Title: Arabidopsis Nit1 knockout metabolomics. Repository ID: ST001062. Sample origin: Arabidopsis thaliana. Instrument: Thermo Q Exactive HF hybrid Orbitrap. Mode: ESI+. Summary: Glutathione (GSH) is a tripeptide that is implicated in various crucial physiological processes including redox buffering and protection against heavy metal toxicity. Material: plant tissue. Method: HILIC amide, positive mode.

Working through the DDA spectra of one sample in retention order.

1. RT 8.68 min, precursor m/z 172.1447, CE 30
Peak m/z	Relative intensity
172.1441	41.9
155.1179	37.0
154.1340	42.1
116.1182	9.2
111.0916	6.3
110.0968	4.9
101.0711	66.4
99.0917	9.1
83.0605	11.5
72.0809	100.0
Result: Ion formula C8H18N3O+; adduct and structure open.
Peaks:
72.0809 C4H10N+
83.0605 C4H7N2+
99.0917 C5H11N2+
101.0711 C4H9N2O+
110.0968 C7H12N+
111.0916 C6H11N2+
116.1182 C5H14N3+
154.1340 C8H16N3+
155.1179 C8H15N2O+
172.1441 C8H18N3O+ precursor

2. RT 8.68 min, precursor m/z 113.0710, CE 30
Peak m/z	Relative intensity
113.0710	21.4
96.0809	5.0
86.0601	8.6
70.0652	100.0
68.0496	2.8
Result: Ion formula C5H9N2O+; adduct and structure open. May be an in-source fragment.
Peaks:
70.0652 C4H8N+
86.0601 C4H8NO+
113.0710 C5H9N2O+ precursor

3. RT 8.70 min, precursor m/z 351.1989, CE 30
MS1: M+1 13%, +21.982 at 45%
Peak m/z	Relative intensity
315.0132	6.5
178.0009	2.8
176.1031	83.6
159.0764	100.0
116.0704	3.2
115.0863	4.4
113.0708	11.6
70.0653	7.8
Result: Ion formula C12H27N6O6+; adduct and structure open. Class: Carboxylic acids and derivatives.
Peaks:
70.0653 C4H8N+
113.0708 C5H9N2O+
115.0863 C5H11N2O+
159.0764 C6H11N2O3+
176.1031 C6H14N3O3+

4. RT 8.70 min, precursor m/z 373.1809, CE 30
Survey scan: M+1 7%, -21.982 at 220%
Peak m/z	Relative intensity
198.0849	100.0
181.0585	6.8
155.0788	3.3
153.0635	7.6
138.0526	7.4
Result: Ion formula C12H26N6NaO6+; adduct and structure open. Class: Carboxylic acids and derivatives.
Peaks:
138.0526 C5H9NNaO2+
153.0635 C5H10N2NaO2+
181.0585 C6H10N2NaO3+
198.0849 C6H13N3NaO3+

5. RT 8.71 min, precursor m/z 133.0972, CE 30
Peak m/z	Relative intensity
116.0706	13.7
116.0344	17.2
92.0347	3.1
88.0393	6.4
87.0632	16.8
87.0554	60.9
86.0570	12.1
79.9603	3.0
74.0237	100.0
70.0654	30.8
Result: Ion formula C5H13N2O2+; adduct and structure open. Class: Carboxylic acids and derivatives.
Chance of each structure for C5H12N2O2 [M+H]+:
2,4-diaminopentanoic acid, CC(N)CC(N)C(=O)O (0.12)
Ornithine, NCCCC(N)C(=O)O (0.04)
not listed (0.84)
Peaks:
70.0654 C4H8N+
74.0237 C2H4NO2+
87.0554 C3H7N2O+
88.0393 C3H6NO2+
116.0706 C5H10NO2+

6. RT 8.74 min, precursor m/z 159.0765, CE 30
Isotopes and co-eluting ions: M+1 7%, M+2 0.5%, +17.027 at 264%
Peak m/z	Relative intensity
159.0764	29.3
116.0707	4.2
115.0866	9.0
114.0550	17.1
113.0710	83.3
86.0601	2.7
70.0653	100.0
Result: Ion formula C6H11N2O3+; adduct and structure open. Class: Carboxylic acids and derivatives.
Peaks:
70.0653 C4H8N+
113.0710 C5H9N2O+
114.0550 C5H8NO2+
115.0866 C5H11N2O+
116.0707 C5H10NO2+
159.0764 C6H11N2O3+ precursor

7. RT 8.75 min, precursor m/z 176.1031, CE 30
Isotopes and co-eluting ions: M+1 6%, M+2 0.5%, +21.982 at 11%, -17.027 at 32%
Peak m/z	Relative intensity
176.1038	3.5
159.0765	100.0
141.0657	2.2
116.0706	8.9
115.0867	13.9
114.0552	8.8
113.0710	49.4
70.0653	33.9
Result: [M+H]+ of Citrulline (C6H13N3O3); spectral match. N=C(O)NCCCC(N)C(=O)O. (Organic acids and derivatives > Carboxylic acids and derivatives).
Peaks:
70.0653 C4H8N+
113.0710 C5H9N2O+
114.0552 C5H8NO2+
115.0867 C5H11N2O+
116.0706 C5H10NO2+ (piece *CCCC(N)C(=O)O)
141.0657 C6H9N2O2+
159.0765 C6H11N2O3+
176.1038 C6H14N3O3+ precursor

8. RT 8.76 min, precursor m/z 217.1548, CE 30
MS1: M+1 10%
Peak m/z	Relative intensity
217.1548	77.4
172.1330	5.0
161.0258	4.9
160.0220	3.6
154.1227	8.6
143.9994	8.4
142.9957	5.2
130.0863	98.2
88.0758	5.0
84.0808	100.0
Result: Level 3: related to the [M+H]+ ion of Lys-C8:0, CCCCCCCC(=O)NC(CCCCN)C(=O)O, with -C4H8 (-56.0626 Da). That gives C10H20N2O3 ([M+H]+). The scaffold is a hypothesis.
Peaks:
84.0808 C5H10N+
88.0758 C4H10NO+
130.0863 C6H12NO2+
154.1227 C9H16NO+
172.1330 C9H18NO2+
217.1548 C10H21N2O3+ precursor

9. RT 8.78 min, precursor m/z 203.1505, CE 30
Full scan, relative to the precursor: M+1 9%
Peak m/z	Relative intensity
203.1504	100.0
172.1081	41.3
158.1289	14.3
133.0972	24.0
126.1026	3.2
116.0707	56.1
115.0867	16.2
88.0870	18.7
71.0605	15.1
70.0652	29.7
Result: Level 2: Symmetric dimethylarginine | C8H18N4O2 | [M+H]+ | C(CCNC(=NC)NC)C(N)C(=O)O Alternative with the same formula: N,N-dimethylarginine (CN(C)C(N)=NCCCC(N)C(=O)O). Compound class: Organic acids and derivatives / Carboxylic acids and derivatives.
Peaks:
70.0652 C4H8N+
71.0605 C3H7N2+
88.0870 C3H10N3+
115.0867 C5H11N2O+
116.0707 C5H10NO2+
126.1026 C6H12N3+
133.0972 C5H13N2O2+
158.1289 C7H16N3O+
172.1081 C7H14N3O2+
203.1504 C8H19N4O2+ precursor

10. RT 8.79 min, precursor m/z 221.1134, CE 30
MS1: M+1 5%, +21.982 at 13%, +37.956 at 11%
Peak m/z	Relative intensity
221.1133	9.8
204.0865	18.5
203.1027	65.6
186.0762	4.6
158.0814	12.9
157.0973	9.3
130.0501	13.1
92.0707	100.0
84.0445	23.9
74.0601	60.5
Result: Ion C8H17N2O5+, likely [M+H]+ of C8H16N2O5; structure open. Class: Carboxylic acids and derivatives.
Chance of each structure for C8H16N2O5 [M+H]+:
CC(NC(=O)CCC(N)C(=O)O)C(O)O (in silico) (0.14)
NC(CCC(=O)NC(CO)CO)C(=O)O (in silico) (0.07)
not listed (0.79)
Peaks:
74.0601 C3H8NO+
84.0445 C4H6NO+
92.0707 C3H10NO2+
130.0501 C5H8NO3+
157.0973 C7H13N2O2+
158.0814 C7H12NO3+
186.0762 C8H12NO4+
203.1027 C8H15N2O4+
204.0865 C8H14NO5+
221.1133 C8H17N2O5+ precursor

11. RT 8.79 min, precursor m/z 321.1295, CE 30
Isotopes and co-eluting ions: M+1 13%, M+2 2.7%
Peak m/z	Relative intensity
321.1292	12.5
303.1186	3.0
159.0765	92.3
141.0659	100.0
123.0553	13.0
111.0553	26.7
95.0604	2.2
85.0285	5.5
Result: Ion C12H21N2O8+, likely [M+H]+ of C12H20N2O8; structure open.
Peaks:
85.0285 C4H5O2+
111.0553 C5H7N2O+
123.0553 C6H7N2O+
141.0659 C6H9N2O2+
159.0765 C6H11N2O3+
321.1292 C12H21N2O8+ precursor

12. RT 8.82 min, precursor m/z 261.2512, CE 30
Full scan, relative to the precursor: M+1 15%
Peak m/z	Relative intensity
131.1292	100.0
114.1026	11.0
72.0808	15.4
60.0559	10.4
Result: Ion formula C10H29N8+; adduct and structure open. Class: Organonitrogen compounds.
Peaks:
72.0808 C4H10N+
114.1026 C5H12N3+
131.1292 C5H15N4+

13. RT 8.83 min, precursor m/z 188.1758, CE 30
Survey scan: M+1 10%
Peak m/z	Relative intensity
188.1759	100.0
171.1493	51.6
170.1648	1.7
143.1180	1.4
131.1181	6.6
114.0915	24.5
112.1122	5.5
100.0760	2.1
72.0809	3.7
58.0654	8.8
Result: Neutral formula C9H21N3O ([M+H]+); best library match N8-Acetylspermidine, SMILES CC(O)=NCCCCNCCCN. Class: Organic acids and derivatives / Carboximidic acids and derivatives.
Peaks:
58.0654 C3H8N+
72.0809 C4H10N+
100.0760 C5H10NO+ (piece *CCCN=C(C)O)
112.1122 C7H14N+
114.0915 C6H12NO+ (piece *CCCCN=C(C)O)
131.1181 C6H15N2O+ (piece *NCCCCN=C(C)O)
143.1180 C7H15N2O+
170.1648 C9H20N3+
171.1493 C9H19N2O+
188.1759 C9H22N3O+ precursor

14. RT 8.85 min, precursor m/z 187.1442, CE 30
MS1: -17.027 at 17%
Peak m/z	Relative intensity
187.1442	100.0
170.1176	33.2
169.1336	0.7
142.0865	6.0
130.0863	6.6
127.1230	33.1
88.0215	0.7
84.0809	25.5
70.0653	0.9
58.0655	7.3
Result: Ion C9H19N2O2+, likely [M+H]+ of C9H18N2O2; structure open.
Chance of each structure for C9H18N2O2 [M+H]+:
2-[1-(3-aminopropyl)pyrrolidin-2-yl]acetic acid, NCCCN1CCCC1CC(=O)O (0.44)
not listed (0.56)
Peaks:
58.0655 C3H8N+
84.0809 C5H10N+
127.1230 C7H15N2+
130.0863 C6H12NO2+
142.0865 C7H12NO2+
170.1176 C9H16NO2+
187.1442 C9H19N2O2+ precursor

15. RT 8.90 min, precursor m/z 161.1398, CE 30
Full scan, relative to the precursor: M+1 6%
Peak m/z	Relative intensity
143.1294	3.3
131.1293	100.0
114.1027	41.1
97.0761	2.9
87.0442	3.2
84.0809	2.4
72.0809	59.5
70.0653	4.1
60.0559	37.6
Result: Ion C6H17N4O+, likely [M+H]+ of C6H16N4O; structure open. Class: Organonitrogen compounds.
Chance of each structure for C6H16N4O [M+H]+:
NC(N)=NCCCCNCO (in silico) (0.15)
NCCCCN=C(N)NCO (in silico) (0.05)
not listed (0.80)
Peaks:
70.0653 C4H8N+
72.0809 C4H10N+
114.1027 C5H12N3+
131.1293 C5H15N4+

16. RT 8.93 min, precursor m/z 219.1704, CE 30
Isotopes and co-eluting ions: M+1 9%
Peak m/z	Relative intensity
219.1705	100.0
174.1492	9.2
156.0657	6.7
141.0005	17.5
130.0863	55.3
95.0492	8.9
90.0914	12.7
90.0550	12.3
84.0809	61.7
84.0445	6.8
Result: Ion C10H23N2O3+, likely [M+H]+ of C10H22N2O3; structure open. Class: Carboxylic acids and derivatives.
Chance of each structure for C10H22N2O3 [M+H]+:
CCC(O)CNCCCCC(N)C(=O)O (in silico) (0.05)
CC(O)C(C)NCCCCC(N)C(=O)O (in silico) (0.04)
NC(CCCCNCCCCO)C(=O)O (in silico) (0.03)
not listed (0.88)
Peaks:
84.0445 C4H6NO+
84.0809 C5H10N+
90.0550 C3H8NO2+
90.0914 C4H12NO+
95.0492 C6H7O+
130.0863 C6H12NO2+
174.1492 C9H20NO2+
219.1705 C10H23N2O3+ precursor

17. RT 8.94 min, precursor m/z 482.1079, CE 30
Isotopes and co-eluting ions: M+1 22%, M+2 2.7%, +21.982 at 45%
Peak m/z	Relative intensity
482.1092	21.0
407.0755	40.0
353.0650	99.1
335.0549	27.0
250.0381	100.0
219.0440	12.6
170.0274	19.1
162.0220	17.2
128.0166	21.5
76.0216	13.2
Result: Ion C16H24N3O12S+, likely [M+H]+ of C16H23N3O12S; structure open. Class: Carboxylic acids and derivatives.
Peaks:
76.0216 C2H6NS+
128.0166 C5H6NOS+
162.0220 C5H8NO3S+
170.0274 C7H8NO2S+
250.0381 C8H12NO6S+
335.0549 C11H15N2O8S+
353.0650 C11H17N2O9S+
407.0755 C14H19N2O10S+
482.1092 C16H24N3O12S+ precursor

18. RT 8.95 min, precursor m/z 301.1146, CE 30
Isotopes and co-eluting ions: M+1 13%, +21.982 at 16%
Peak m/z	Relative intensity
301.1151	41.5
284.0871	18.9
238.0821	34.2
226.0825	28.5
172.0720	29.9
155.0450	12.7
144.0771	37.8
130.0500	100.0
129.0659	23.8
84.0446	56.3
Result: Ion C11H17N4O6+, likely [M+H]+ of C11H16N4O6; structure open. Class: Carboxylic acids and derivatives.
Chance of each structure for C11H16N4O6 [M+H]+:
N#CCC(NC(=O)CCC(N)C(=O)O)C(=O)NCC(=O)O (in silico) (0.11)
not listed (0.89)
Peaks:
84.0446 C4H6NO+
129.0659 C5H9N2O2+
130.0500 C5H8NO3+
144.0771 C5H10N3O2+
155.0450 C6H7N2O3+
172.0720 C6H10N3O3+
226.0825 C9H12N3O4+
238.0821 C10H12N3O4+
284.0871 C11H14N3O6+
301.1151 C11H17N4O6+ precursor

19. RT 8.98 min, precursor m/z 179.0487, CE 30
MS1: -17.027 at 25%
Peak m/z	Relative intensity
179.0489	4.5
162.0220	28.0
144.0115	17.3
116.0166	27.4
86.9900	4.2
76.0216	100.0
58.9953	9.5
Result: C5H10N2O3S, seen as [M+H]+. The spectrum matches Cys-gly, NC(CS)C(O)=NCC(=O)O (MSI level 2). (Organic acids and derivatives / Carboxylic acids and derivatives).
Peaks:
58.9953 C2H3S+
76.0216 C2H6NS+
86.9900 C3H3OS+
116.0166 C4H6NOS+
144.0115 C5H6NO2S+
162.0220 C5H8NO3S+
179.0489 C5H11N2O3S+ precursor

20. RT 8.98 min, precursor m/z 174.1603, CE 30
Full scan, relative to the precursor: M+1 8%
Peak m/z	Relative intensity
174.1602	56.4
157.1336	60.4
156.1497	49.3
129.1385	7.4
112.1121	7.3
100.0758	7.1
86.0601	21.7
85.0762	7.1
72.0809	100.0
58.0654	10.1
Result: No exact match. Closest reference: 3-hydroxypropionyl spermidine, NCCCNCCCCNC(=O)CCO ([M+H]+ 218.1863), shifted by -44.0262 (-C2H4O). So [M+H]+ of C8H19N3O. The scaffold is a hypothesis.
Peaks:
58.0654 C3H8N+
72.0809 C4H10N+
86.0601 C4H8NO+
100.0758 C5H10NO+
112.1121 C7H14N+
129.1385 C7H17N2+
156.1497 C8H18N3+
157.1336 C8H17N2O+
174.1602 C8H20N3O+ precursor
